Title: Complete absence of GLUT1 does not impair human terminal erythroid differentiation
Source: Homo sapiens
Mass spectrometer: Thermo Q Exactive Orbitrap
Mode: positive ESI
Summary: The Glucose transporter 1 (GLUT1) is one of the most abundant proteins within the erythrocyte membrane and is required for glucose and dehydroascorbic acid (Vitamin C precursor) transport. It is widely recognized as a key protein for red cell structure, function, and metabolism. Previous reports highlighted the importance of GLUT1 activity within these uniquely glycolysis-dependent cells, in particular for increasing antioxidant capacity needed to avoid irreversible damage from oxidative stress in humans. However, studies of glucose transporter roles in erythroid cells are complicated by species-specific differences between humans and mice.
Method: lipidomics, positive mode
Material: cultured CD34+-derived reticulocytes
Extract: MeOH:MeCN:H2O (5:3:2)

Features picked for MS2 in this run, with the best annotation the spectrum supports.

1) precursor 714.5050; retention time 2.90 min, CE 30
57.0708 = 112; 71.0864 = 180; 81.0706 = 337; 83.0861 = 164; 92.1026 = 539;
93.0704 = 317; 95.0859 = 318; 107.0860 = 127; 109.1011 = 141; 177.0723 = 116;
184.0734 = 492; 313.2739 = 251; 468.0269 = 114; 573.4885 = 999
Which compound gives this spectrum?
Composition C39H73NO8P+; not identified further. Class: Glycerophospholipids. Confidence 0.99.
Annotated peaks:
57.0708 = C4H9+
71.0864 = C5H11+
81.0706 = C6H9+
83.0861 = C6H11+
93.0704 = C7H9+
95.0859 = C7H11+
107.0860 = C8H11+
109.1011 = C8H13+
184.0734 = C5H15NO4P+
313.2739 = C19H37O3+
573.4885 = C37H65O4+

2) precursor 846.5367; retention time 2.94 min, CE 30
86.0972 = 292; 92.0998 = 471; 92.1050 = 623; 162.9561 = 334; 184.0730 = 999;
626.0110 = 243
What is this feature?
No annotation.

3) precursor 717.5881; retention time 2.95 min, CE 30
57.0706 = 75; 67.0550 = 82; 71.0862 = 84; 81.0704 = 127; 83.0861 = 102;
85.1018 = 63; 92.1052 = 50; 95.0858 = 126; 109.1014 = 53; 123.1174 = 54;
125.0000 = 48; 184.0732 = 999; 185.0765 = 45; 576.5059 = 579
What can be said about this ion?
C40H82N2O6P+; most likely C40H81N2O6P as [M+H]+. No structure assigned. Confidence 0.93.
Annotated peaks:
57.0706 = C4H9+
67.0550 = C5H7+
71.0862 = C5H11+
81.0704 = C6H9+
83.0861 = C6H11+
85.1018 = C6H13+
95.0858 = C7H11+
109.1014 = C8H13+
123.1174 = C9H15+
125.0000 = C2H6O4P+
184.0732 = C5H15NO4P+

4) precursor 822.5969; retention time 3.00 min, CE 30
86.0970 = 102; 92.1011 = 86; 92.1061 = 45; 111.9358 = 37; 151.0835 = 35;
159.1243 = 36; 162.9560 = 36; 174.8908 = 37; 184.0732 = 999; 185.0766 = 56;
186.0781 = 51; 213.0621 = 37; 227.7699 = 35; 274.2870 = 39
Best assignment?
Formula only (level 4): ion C47H85NO8P+; adduct uncertain.
Annotated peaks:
86.0970 = C5H12N+
184.0732 = C5H15NO4P+

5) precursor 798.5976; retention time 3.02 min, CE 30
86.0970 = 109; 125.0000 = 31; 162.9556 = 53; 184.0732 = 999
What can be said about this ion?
Composition C45H85NO8P+; not identified further. Class: Glycerophospholipids. Confidence 1.00.
Annotated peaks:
86.0970 = C5H12N+
184.0732 = C5H15NO4P+

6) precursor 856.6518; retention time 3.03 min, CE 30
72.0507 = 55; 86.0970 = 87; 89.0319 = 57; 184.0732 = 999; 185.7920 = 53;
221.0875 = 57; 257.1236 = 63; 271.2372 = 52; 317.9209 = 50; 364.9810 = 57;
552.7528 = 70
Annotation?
No confident match or formula.

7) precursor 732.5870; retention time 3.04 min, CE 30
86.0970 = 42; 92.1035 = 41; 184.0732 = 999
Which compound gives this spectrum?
Level 3: PC O-33:1 | C41H82NO7P | [M+H]+. Sum composition; the individual chains are not resolved.
Annotated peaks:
86.0970 = C5H12N+
184.0732 = C5H15NO4P+

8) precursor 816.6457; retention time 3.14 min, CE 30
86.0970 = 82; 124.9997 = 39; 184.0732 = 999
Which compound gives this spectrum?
Lipid PC 38:1 (C46H90NO8P, [M+H]+); chains and positions are not fixed. Confidence 0.97.
Annotated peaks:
86.0970 = C5H12N+
184.0732 = C5H15NO4P+

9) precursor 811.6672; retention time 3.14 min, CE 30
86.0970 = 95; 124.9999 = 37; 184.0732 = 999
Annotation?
Level 3: SM 42:3;O2 | C47H91N2O6P | [M+H]+.
Annotated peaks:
86.0970 = C5H12N+
184.0732 = C5H15NO4P+

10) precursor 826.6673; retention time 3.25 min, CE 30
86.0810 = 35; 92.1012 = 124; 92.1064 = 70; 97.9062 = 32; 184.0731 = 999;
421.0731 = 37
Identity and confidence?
ether phosphatidylcholine; PC O-40:3; C48H92NO7P; [M+H]+. Only the total of carbons and double bonds is known.
Annotated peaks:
184.0731 = C5H15NO4P+

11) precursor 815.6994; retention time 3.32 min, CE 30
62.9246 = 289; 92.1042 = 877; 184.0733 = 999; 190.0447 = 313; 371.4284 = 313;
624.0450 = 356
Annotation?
Fragments are those of a sphingomyelin. Mass fits SM 42:1;O2, C47H95N2O6P, as [M+H]+.
Annotated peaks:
184.0733 = C5H15NO4P+

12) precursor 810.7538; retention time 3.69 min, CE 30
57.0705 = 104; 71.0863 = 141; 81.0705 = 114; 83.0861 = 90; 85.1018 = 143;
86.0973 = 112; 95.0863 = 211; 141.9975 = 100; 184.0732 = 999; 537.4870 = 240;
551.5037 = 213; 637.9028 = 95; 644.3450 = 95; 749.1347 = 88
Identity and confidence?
Precursor ion composition C50H100NO6+; no structure assigned.
Annotated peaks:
57.0705 = C4H9+
71.0863 = C5H11+
81.0705 = C6H9+
83.0861 = C6H11+
85.1018 = C6H13+
86.0973 = C5H12N+
95.0863 = C7H11+
184.0732 = C9H12O4+•
551.5037 = C35H67O4+
